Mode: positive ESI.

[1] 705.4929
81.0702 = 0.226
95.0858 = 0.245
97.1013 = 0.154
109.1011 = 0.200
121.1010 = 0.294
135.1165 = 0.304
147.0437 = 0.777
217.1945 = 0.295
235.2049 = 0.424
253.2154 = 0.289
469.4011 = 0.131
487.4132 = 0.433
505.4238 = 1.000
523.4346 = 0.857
Ion C41H69O9+, likely [M+H]+ of C41H68O9; structure open. RT = 17.1 min.
Peaks:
  523.4346 C32H59O5+ (C9H10O4 lost)
  505.4238 C32H57O4+
  487.4132 C32H55O3+
  253.2154 C16H29O2+
  235.2049 C16H27O+
  217.1945 C16H25+
  147.0437 C9H7O2+
  135.1165 C10H15+
  121.1010 C9H13+
  109.1011 C8H13+
  97.1013 C7H13+
  95.0858 C7H11+
  81.0702 C6H9+

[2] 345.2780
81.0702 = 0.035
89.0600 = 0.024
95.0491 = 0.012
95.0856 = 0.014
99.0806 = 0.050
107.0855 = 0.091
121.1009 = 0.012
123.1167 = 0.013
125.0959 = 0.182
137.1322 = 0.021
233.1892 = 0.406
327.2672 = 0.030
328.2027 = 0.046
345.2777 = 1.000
Ion formula C23H37O2+; adduct and structure open. RT = 17.1 min.
Peaks:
  345.2777 precursor
  327.2672 C23H35O+ (H2O lost)
  233.1892 C16H25O+ (C7H12O lost)
  137.1322 C10H17+
  125.0959 C8H13O+
  107.0855 C8H11+
  99.0806 C6H11O+
  81.0702 C6H9+

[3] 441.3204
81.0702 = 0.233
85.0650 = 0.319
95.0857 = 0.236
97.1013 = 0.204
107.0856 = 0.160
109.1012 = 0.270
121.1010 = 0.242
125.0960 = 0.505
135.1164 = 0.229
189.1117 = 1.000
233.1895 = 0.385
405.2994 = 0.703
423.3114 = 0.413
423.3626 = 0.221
Ion formula C25H45O6+; adduct and structure open. RT = 17.8 min.
Peaks:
  405.2994 C25H41O4+ (2 H2O lost)
  233.1895 C16H25O+
  189.1117 C9H17O4+
  135.1164 C10H15+
  125.0960 C8H13O+
  121.1010 C9H13+
  109.1012 C8H13+
  107.0856 C8H11+
  97.1013 C7H13+
  95.0857 C7H11+
  85.0650 C5H9O+
  81.0702 C6H9+

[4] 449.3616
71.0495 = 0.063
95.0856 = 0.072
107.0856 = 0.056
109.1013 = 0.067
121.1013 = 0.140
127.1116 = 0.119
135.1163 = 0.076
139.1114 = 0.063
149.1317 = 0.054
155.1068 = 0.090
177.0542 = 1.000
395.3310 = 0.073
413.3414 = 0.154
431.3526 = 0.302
Ion C28H49O4+, likely [M+H]+ of C28H48O4; structure open. RT = 17.7 min.
Ranked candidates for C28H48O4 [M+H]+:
  Typhasterol, CC(C)C(C)C(O)C(O)C(C)C1CCC2C3CC(=O)C4CC(O)CCC4(C)C3CCC12C (23%)
  CC(CCC(=O)OC(C)(C)C)C1CCC2C3CC(O)C4CC(O)CCC4(C)C3CCC12C (in silico) (4%)
  CC(CCC(=O)OC(C)(C)C)C1CCC2C3CCC4CC(O)CCC4(C)C3CC(O)C12C (3%)
  not listed (70%)
Peaks:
  431.3526 C28H47O3+ (H2O lost)
  413.3414 C28H45O2+ (2 H2O lost)
  395.3310 C28H43O+ (3 H2O lost)
  177.0542 C10H9O3+
  155.1068 C9H15O2+
  149.1317 C11H17+
  139.1114 C9H15O+
  135.1163 C10H15+
  127.1116 C8H15O+
  121.1013 C9H13+
  109.1013 C8H13+
  107.0856 C8H11+
  95.0856 C7H11+
  71.0495 C4H7O+

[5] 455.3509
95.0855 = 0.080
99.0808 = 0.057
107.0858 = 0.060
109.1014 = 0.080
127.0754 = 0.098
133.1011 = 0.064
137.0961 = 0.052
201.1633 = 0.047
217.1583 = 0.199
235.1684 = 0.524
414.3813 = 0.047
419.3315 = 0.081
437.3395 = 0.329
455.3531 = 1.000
Ion formula C30H47O3+; adduct and structure open. RT = 16.6 min.
Peaks:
  455.3531 precursor
  437.3395 C30H45O2+ (H2O lost)
  419.3315 C30H43O+ (2 H2O lost)
  235.1684 C15H23O2+
  217.1583 C15H21O+
  201.1633 C15H21+
  137.0961 C9H13O+
  133.1011 C10H13+
  127.0754 C7H11O2+
  109.1014 C8H13+
  107.0858 C8H11+
  99.0808 C6H11O+
  95.0855 C7H11+

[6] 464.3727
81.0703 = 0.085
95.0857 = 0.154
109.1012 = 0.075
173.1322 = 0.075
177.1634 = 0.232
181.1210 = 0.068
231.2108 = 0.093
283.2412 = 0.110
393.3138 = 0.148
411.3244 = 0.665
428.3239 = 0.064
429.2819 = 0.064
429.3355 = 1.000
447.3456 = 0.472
Ion formula C28H50NO4+; adduct and structure open. RT = 16.7 min.
Peaks:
  447.3456 C28H47O4+ (NH3 lost)
  429.3355 C28H45O3+ (H2O + NH3 lost)
  411.3244 C28H43O2+ (2 H2O + NH3 lost)
  393.3138 C28H41O+ (H9NO3 lost)
  231.2108 C17H27+
  177.1634 C13H21+
  173.1322 C13H17+
  109.1012 C8H13+
  95.0857 C7H11+
  81.0703 C6H9+

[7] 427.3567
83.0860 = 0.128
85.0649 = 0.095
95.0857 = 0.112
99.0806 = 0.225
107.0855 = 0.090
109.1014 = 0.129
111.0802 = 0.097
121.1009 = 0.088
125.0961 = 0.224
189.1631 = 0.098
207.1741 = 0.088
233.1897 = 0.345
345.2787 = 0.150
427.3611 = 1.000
Not annotated. RT = 17.6 min

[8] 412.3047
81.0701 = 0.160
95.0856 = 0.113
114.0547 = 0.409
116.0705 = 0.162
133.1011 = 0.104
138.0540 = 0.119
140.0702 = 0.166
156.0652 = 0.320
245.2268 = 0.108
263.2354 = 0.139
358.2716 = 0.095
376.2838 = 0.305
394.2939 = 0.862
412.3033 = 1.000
Ion formula C23H42NO5+; adduct and structure open. RT = 16.9 min.
Peaks:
  412.3033 precursor
  394.2939 C23H40NO4+ (H2O lost)
  376.2838 C23H38NO3+ (2 H2O lost)
  245.2268 C18H29+ (C5H13NO5 lost)
  156.0652 C7H10NO3+
  140.0702 C7H10NO2+
  138.0540 C7H8NO2+
  133.1011 C10H13+
  116.0705 C5H10NO2+
  114.0547 C5H8NO2+
  95.0856 C7H11+
  81.0701 C6H9+

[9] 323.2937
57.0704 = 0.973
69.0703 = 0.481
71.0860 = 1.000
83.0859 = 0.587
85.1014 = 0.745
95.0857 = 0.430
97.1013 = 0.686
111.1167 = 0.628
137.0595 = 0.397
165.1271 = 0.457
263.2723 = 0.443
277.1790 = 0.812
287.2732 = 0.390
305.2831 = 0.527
Ion formula C21H39O2+; adduct and structure open. Likely class: Fatty Acyls. RT = 17.0 min.
Peaks:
  305.2831 C21H37O+ (H2O lost)
  287.2732 C21H35+ (2 H2O lost)
  263.2723 C19H35+ (C2H4O2 lost)
  165.1271 C11H17O+ (C10H22O lost)
  111.1167 C8H15+
  97.1013 C7H13+
  95.0857 C7H11+
  85.1014 C6H13+
  83.0859 C6H11+
  71.0860 C5H11+
  69.0703 C5H9+
  57.0704 C4H9+

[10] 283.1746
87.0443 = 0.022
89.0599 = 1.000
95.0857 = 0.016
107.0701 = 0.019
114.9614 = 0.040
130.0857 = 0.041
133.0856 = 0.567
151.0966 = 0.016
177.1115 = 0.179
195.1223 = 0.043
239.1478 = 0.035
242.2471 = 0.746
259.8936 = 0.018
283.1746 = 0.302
Ion formula C12H27O7+; adduct and structure open. Likely class: Organooxygen compounds. RT = 18.0 min.
Peaks:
  283.1746 precursor
  195.1223 C8H19O5+ (C4H8O2 lost)
  177.1115 C8H17O4+ (C4H10O3 lost)
  133.0856 C6H13O3+ (C6H14O4 lost)
  89.0599 C4H9O2+ (C8H18O5 lost)

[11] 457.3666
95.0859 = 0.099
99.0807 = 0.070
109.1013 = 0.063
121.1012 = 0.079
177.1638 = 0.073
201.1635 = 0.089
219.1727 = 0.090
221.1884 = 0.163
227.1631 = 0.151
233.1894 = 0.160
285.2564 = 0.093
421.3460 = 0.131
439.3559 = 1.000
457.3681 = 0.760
Ion formula C30H49O3+; adduct and structure open. RT = 17.1 min.
Peaks:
  457.3681 precursor
  439.3559 C30H47O2+ (H2O lost)
  421.3460 C30H45O+ (2 H2O lost)
  285.2564 C21H33+ (C9H16O3 lost)
  233.1894 C16H25O+
  227.1631 C13H23O3+
  201.1635 C15H21+
  177.1638 C13H21+
  121.1012 C9H13+
  109.1013 C8H13+
  99.0807 C6H11O+
  95.0859 C7H11+

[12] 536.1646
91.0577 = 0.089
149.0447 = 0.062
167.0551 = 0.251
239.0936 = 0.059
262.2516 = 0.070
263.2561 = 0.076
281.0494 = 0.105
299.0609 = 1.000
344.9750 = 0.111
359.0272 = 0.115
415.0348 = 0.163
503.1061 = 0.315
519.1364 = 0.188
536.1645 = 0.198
Unassigned. RT = 18.2 min

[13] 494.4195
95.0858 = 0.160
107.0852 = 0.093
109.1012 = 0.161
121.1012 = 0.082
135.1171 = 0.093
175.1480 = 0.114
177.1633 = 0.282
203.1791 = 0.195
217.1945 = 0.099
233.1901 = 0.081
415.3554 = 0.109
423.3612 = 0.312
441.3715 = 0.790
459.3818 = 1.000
Ion formula C30H56NO4+; adduct and structure open. RT = 17.4 min.
Peaks:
  459.3818 C30H51O3+ (H2O + NH3 lost)
  441.3715 C30H49O2+ (2 H2O + NH3 lost)
  423.3612 C30H47O+ (H9NO3 lost)
  415.3554 C28H47O2+ (C2H9NO2 lost)
  233.1901 C16H25O+
  217.1945 C16H25+
  203.1791 C15H23+
  177.1633 C13H21+
  175.1480 C13H19+
  135.1171 C10H15+
  121.1012 C9H13+
  109.1012 C8H13+
  107.0852 C8H11+
  95.0858 C7H11+

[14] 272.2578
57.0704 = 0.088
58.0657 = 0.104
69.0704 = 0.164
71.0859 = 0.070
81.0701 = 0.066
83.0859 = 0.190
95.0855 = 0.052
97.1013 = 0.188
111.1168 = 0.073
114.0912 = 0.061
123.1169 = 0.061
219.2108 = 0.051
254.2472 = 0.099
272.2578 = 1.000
Ion C16H34NO2+, likely [M+H]+ of C16H33NO2; structure open. RT = 17.5 min.
Peaks:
  272.2578 precursor
  254.2472 C16H32NO+ (H2O lost)
  219.2108 C16H27+ (2 H2O + NH3 lost)
  123.1169 C9H15+ (C7H19NO2 lost)
  114.0912 C6H12NO+ (C10H22O lost)
  111.1168 C8H15+ (C8H19NO2 lost)
  97.1013 C7H13+ (C9H21NO2 lost)
  95.0855 C7H11+ (C9H23NO2 lost)
  83.0859 C6H11+ (C10H23NO2 lost)
  81.0701 C6H9+ (C10H25NO2 lost)
  71.0859 C5H11+
  69.0704 C5H9+
  58.0657 C3H8N+
  57.0704 C4H9+

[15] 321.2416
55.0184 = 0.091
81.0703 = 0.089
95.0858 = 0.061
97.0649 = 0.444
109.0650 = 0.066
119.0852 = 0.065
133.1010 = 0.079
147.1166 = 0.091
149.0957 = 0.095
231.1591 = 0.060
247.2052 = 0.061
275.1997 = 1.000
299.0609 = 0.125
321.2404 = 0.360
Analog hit: FA 18:2;O3 | [M+H-2H2O]+ | delta +28.0313 | +C2H4. 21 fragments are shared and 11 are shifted. That gives C20H33O3+. The scaffold is a hypothesis. RT = 17.9 min.
Peaks:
  321.2404 precursor
  275.1997 C18H27O2+ (C2H6O lost)
  247.2052 C17H27O+ (C3H6O2 lost)
  149.0957 C10H13O+ (C10H20O2 lost)
  147.1166 C11H15+ (C9H18O3 lost)
  133.1010 C10H13+ (C10H20O3 lost)
  119.0852 C9H11+
  109.0650 C7H9O+
  97.0649 C6H9O+
  95.0858 C7H11+
  81.0703 C6H9+
  55.0184 C3H3O+

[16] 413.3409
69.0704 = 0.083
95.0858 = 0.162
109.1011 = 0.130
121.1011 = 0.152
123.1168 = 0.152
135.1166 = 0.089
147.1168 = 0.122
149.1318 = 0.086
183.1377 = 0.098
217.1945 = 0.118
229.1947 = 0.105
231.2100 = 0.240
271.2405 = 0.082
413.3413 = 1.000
Ion formula C28H45O2+; adduct and structure open. RT = 17.8 min.
Peaks:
  413.3413 precursor
  231.2100 C17H27+ (C11H18O2 lost)
  229.1947 C17H25+ (C11H20O2 lost)
  217.1945 C16H25+ (C12H20O2 lost)
  183.1377 C11H19O2+
  149.1318 C11H17+
  147.1168 C11H15+
  135.1166 C10H15+
  123.1168 C9H15+
  121.1011 C9H13+
  109.1011 C8H13+
  95.0858 C7H11+
  69.0704 C5H9+

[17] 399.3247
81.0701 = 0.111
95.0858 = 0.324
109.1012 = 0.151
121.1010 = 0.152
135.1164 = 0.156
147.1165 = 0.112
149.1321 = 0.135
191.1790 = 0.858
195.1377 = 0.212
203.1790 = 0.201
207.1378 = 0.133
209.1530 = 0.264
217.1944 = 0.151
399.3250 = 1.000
Ion formula C27H43O2+; adduct and structure open. Likely class: Steroids and steroid derivatives. RT = 17.6 min.
Ranked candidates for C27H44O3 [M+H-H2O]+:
  3-Epicabraleahydroxylactone, CC1(C2CCC3(C)C2CCC2C4(C)CCC(O)C(C)(C)C4CCC23C)CCC(=O)O1 (19%)
  not listed (81%)
Peaks:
  399.3250 precursor
  217.1944 C16H25+ (C11H18O2 lost)
  209.1530 C13H21O2+ (C14H22 lost)
  207.1378 C13H19O2+ (C14H24 lost)
  203.1790 C15H23+ (C12H20O2 lost)
  195.1377 C12H19O2+
  191.1790 C14H23+
  149.1321 C11H17+
  147.1165 C11H15+
  135.1164 C10H15+
  121.1010 C9H13+
  109.1012 C8H13+
  95.0858 C7H11+
  81.0701 C6H9+

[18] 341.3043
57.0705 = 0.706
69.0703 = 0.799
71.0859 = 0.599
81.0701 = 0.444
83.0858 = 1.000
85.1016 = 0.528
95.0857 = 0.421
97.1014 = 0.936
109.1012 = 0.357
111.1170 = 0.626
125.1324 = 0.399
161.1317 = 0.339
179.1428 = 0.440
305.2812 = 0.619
Ion formula C21H41O3+; adduct and structure open. RT = 17.3 min.
Peaks:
  179.1428 C12H19O+ (C9H22O2 lost)
  161.1317 C12H17+ (C9H24O3 lost)
  125.1324 C9H17+
  111.1170 C8H15+
  109.1012 C8H13+
  97.1014 C7H13+
  95.0857 C7H11+
  85.1016 C6H13+
  83.0858 C6H11+
  81.0701 C6H9+
  71.0859 C5H11+
  69.0703 C5H9+
  57.0705 C4H9+

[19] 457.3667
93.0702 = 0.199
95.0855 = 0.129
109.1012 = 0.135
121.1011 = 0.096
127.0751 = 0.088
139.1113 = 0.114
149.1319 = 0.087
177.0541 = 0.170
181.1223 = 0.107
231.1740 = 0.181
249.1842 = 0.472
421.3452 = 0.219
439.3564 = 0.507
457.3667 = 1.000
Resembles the [M+H-H2O]+ spectrum of Panaxadiol (CC1(C)CCCC(C)(C2CCC3(C)C2C(O)CC2C4(C)CCC(O)C(C)(C)C4CCC23C)O1, m/z 443.3884); the precursor differs by +O -H2. (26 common, 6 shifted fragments) Ion formula C30H49O3+. The formula is firmer than the structure. RT = 18.1 min.
Peaks:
  457.3667 precursor
  439.3564 C30H47O2+ (H2O lost)
  421.3452 C30H45O+ (2 H2O lost)
  249.1842 C16H25O2+
  231.1740 C16H23O+
  149.1319 C11H17+
  139.1113 C9H15O+
  121.1011 C9H13+
  109.1012 C8H13+
  95.0855 C7H11+
  93.0702 C7H9+

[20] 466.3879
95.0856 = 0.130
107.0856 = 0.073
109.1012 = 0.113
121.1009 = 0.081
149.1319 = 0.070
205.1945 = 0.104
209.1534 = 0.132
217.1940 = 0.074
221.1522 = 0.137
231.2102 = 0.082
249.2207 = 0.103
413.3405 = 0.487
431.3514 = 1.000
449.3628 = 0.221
Ion formula C28H52NO4+; adduct and structure open. RT = 17.9 min.
Peaks:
  449.3628 C28H49O4+ (NH3 lost)
  431.3514 C28H47O3+ (H2O + NH3 lost)
  413.3405 C28H45O2+ (2 H2O + NH3 lost)
  249.2207 C17H29O+
  231.2102 C17H27+
  217.1940 C16H25+
  209.1534 C13H21O2+
  205.1945 C15H25+
  149.1319 C11H17+
  121.1009 C9H13+
  109.1012 C8H13+
  107.0856 C8H11+
  95.0856 C7H11+

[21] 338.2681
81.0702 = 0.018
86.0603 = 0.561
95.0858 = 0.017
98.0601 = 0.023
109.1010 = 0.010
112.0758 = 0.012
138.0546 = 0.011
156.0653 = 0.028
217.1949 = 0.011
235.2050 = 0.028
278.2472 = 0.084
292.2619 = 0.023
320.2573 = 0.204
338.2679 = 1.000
Ion formula C20H36NO3+; adduct and structure open. RT = 17.4 min.
Peaks:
  338.2679 precursor
  320.2573 C20H34NO2+ (H2O lost)
  278.2472 C18H32NO+ (C2H4O2 lost)
  235.2050 C16H27O+ (C4H9NO2 lost)
  156.0653 C7H10NO3+ (C13H26 lost)
  98.0601 C5H8NO+
  86.0603 C4H8NO+

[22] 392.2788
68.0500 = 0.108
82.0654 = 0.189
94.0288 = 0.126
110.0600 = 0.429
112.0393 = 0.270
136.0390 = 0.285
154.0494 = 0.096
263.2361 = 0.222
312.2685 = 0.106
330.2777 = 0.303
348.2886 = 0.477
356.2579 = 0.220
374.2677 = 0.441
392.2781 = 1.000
Ion formula C23H38NO4+; adduct and structure open. RT = 17.6 min.
Peaks:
  392.2781 precursor
  374.2677 C23H36NO3+ (H2O lost)
  356.2579 C23H34NO2+ (2 H2O lost)
  348.2886 C22H38NO2+ (CO2 lost)
  330.2777 C22H36NO+ (CH2O3 lost)
  312.2685 C22H34N+ (CH4O4 lost)
  263.2361 C18H31O+ (C5H7NO3 lost)
  154.0494 C7H8NO3+
  136.0390 C7H6NO2+
  112.0393 C5H6NO2+
  110.0600 C6H8NO+
  94.0288 C5H4NO+
  82.0654 C5H8N+
  68.0500 C4H6N+

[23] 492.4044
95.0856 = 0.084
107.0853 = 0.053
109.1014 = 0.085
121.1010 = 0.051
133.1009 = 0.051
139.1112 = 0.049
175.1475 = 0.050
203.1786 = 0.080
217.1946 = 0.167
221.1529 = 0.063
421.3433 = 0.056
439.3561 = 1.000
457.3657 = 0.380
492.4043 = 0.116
Ion C30H54NO4+, likely [M+NH4]+ of C30H50O4; structure open. RT = 16.8 min.
Ranked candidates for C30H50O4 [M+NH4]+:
  eichlerianic acid, C=C(C)C1CCC2(C)C(CCC3C(C4(C)CCC(C(C)(C)O)O4)CCC32C)C1(C)CCC(=O)O (10%)
  not listed (90%)
Peaks:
  492.4043 precursor
  457.3657 C30H49O3+ (H2O + NH3 lost)
  439.3561 C30H47O2+ (2 H2O + NH3 lost)
  221.1529 C14H21O2+
  217.1946 C16H25+
  203.1786 C15H23+
  175.1475 C13H19+
  139.1112 C9H15O+
  133.1009 C10H13+
  121.1010 C9H13+
  109.1014 C8H13+
  107.0853 C8H11+
  95.0856 C7H11+

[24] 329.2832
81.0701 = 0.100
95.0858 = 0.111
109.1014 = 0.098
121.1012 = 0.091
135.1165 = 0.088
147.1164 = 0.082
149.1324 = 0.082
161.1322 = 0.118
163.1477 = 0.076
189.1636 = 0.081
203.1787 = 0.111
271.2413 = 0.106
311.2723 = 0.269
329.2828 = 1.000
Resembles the [M+H-H2O]+ spectrum of 24(S)-hydroxycholesterol (CC(C)C(O)CCC(C)C1CCC2C3CC=C4CC(O)CCC4(C)C3CCC12C, m/z 385.3465); the precursor differs by -C4H8. 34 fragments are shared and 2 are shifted. That gives C23H37O+. The formula is firmer than the structure. RT = 17.8 min.
Peaks:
  329.2828 precursor
  311.2723 C23H35+ (H2O lost)
  203.1787 C15H23+ (C8H14O lost)
  189.1636 C14H21+ (C9H16O lost)
  163.1477 C12H19+ (C11H18O lost)
  161.1322 C12H17+ (C11H20O lost)
  149.1324 C11H17+ (C12H20O lost)
  147.1164 C11H15+ (C12H22O lost)
  135.1165 C10H15+ (C13H22O lost)
  121.1012 C9H13+
  109.1014 C8H13+
  95.0858 C7H11+
  81.0701 C6H9+

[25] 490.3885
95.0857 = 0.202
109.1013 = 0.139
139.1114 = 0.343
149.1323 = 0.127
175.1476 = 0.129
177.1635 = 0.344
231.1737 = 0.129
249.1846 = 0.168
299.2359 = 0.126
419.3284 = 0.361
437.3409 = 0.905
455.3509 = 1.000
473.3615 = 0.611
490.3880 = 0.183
Ion formula C30H52NO4+; adduct and structure open. RT = 18.2 min.
Peaks:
  490.3880 precursor
  473.3615 C30H49O4+ (NH3 lost)
  455.3509 C30H47O3+ (H2O + NH3 lost)
  437.3409 C30H45O2+ (2 H2O + NH3 lost)
  299.2359 C21H31O+ (C9H21NO3 lost)
  249.1846 C16H25O2+
  231.1737 C16H23O+
  177.1635 C13H21+
  175.1476 C13H19+
  149.1323 C11H17+
  139.1114 C9H15O+
  109.1013 C8H13+
  95.0857 C7H11+

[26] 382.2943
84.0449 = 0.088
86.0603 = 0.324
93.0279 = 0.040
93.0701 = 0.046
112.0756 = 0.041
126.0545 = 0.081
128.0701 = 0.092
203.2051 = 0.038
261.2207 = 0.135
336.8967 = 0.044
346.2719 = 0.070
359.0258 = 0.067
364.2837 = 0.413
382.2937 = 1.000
Ion formula C22H40NO4+; adduct and structure open. RT = 17.2 min.
Peaks:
  382.2937 precursor
  364.2837 C22H38NO3+ (H2O lost)
  261.2207 C18H29O+ (C4H11NO3 lost)
  128.0701 C6H10NO2+
  126.0545 C6H8NO2+
  112.0756 C6H10NO+
  93.0701 C7H9+
  86.0603 C4H8NO+
  84.0449 C4H6NO+

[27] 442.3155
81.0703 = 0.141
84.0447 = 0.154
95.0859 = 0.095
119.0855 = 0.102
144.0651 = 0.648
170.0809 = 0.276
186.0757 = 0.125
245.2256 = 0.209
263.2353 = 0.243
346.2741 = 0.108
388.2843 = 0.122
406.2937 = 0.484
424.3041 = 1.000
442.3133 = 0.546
Ion formula C24H44NO6+; adduct and structure open. RT = 16.8 min.
Peaks:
  442.3133 precursor
  424.3041 C24H42NO5+ (H2O lost)
  406.2937 C24H40NO4+ (2 H2O lost)
  388.2843 C24H38NO3+ (3 H2O lost)
  346.2741 C22H36NO2+ (C2H8O4 lost)
  245.2256 C18H29+ (C6H15NO6 lost)
  186.0757 C8H12NO4+
  170.0809 C8H12NO3+
  144.0651 C6H10NO3+
  119.0855 C9H11+
  95.0859 C7H11+
  84.0447 C4H6NO+
  81.0703 C6H9+

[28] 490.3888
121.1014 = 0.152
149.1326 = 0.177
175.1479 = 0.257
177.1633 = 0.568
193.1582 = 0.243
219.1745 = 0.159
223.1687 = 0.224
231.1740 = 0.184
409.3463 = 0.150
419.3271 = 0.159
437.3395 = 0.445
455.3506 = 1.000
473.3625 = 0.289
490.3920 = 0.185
Ion formula C30H52NO4+; adduct and structure open. RT = 16.9 min.
Peaks:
  490.3920 precursor
  473.3625 C30H49O4+ (NH3 lost)
  455.3506 C30H47O3+ (H2O + NH3 lost)
  437.3395 C30H45O2+ (2 H2O + NH3 lost)
  409.3463 C29H45O+ (CH7NO3 lost)
  231.1740 C16H23O+
  223.1687 C14H23O2+
  219.1745 C15H23O+
  193.1582 C13H21O+
  177.1633 C13H21+
  175.1479 C13H19+
  149.1326 C11H17+
  121.1014 C9H13+

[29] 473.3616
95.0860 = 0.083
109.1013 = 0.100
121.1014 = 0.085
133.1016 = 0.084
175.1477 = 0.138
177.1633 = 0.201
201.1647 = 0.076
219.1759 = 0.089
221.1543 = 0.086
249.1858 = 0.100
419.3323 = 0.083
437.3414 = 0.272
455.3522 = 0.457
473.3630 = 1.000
Ion formula C30H49O4+; adduct and structure open. RT = 16.6 min.
Ranked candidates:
  Sodwanone H, CC1=C(CCC2C(C)CCC3OC(C)(C)C(=O)CCC32C)C2(C)CCC(O)C(C)(C)C2CC1=O as [M+H]+ (6%)
  sodwanone V, CC1CCC2OC(C)(C)C(O)CC=C2C1(C)CCC1(C)C(C)CCC2OC(C)(C)C3(O)CCC21O3 as [M+H-H2O]+ (4%)
  not listed (90%)
Peaks:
  473.3630 precursor
  455.3522 C30H47O3+ (H2O lost)
  437.3414 C30H45O2+ (2 H2O lost)
  221.1543 C14H21O2+
  177.1633 C13H21+
  175.1477 C13H19+
  133.1016 C10H13+
  121.1014 C9H13+
  109.1013 C8H13+
  95.0860 C7H11+

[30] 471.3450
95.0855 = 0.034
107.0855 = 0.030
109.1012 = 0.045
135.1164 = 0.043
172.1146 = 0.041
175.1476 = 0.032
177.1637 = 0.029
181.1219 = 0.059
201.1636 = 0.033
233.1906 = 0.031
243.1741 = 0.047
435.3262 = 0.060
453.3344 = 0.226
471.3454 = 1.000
Formula only (level 4): ion C30H47O4+; adduct uncertain. RT = 17.5 min.
Peaks:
  471.3454 precursor
  453.3344 C30H45O3+ (H2O lost)
  435.3262 C30H43O2+ (2 H2O lost)
  243.1741 C17H23O+
  233.1906 C16H25O+
  201.1636 C15H21+
  181.1219 C11H17O2+
  177.1637 C13H21+
  175.1476 C13H19+
  135.1164 C10H15+
  109.1012 C8H13+
  107.0855 C8H11+
  95.0855 C7H11+

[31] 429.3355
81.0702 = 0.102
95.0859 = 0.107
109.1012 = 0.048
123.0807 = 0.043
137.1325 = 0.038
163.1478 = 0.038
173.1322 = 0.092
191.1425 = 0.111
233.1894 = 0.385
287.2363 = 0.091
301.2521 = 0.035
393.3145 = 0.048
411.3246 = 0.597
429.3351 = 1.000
Ion formula C28H45O3+; adduct and structure open. RT = 17.9 min.
Peaks:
  429.3351 precursor
  411.3246 C28H43O2+ (H2O lost)
  393.3145 C28H41O+ (2 H2O lost)
  301.2521 C21H33O+ (C7H12O2 lost)
  287.2363 C20H31O+ (C8H14O2 lost)
  233.1894 C16H25O+ (C12H20O2 lost)
  191.1425 C13H19O+
  173.1322 C13H17+
  163.1478 C12H19+
  137.1325 C10H17+
  123.0807 C8H11O+
  109.1012 C8H13+
  95.0859 C7H11+
  81.0702 C6H9+

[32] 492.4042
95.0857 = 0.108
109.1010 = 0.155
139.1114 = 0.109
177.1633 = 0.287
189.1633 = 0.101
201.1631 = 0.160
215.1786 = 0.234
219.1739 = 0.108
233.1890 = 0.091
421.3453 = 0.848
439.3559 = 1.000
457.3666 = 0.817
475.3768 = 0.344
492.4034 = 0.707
Ion formula C30H54NO4+; adduct and structure open. RT = 18.0 min.
Peaks:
  492.4034 precursor
  475.3768 C30H51O4+ (NH3 lost)
  457.3666 C30H49O3+ (H2O + NH3 lost)
  439.3559 C30H47O2+ (2 H2O + NH3 lost)
  421.3453 C30H45O+ (H9NO3 lost)
  233.1890 C16H25O+
  219.1739 C15H23O+
  215.1786 C16H23+
  201.1631 C15H21+
  189.1633 C14H21+
  177.1633 C13H21+
  139.1114 C9H15O+
  109.1010 C8H13+
  95.0857 C7H11+

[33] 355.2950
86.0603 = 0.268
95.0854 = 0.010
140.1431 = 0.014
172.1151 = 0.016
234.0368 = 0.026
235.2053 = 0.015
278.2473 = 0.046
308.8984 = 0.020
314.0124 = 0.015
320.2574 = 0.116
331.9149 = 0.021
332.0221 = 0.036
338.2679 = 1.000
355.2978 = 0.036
Ion formula C20H39N2O3+; adduct and structure open. RT = 17.4 min.
Peaks:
  355.2978 precursor
  338.2679 C20H36NO3+ (NH3 lost)
  320.2574 C20H34NO2+ (H2O + NH3 lost)
  278.2473 C18H32NO+ (C2H7NO2 lost)
  86.0603 C4H8NO+

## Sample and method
Organism or sample type: Solanum cladotrichum
Instrument: Q Exactive Plus
Preparation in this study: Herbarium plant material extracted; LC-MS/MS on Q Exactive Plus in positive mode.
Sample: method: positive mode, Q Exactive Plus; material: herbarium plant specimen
Title: RFA Herbarium Solanum samples 2018
MassIVE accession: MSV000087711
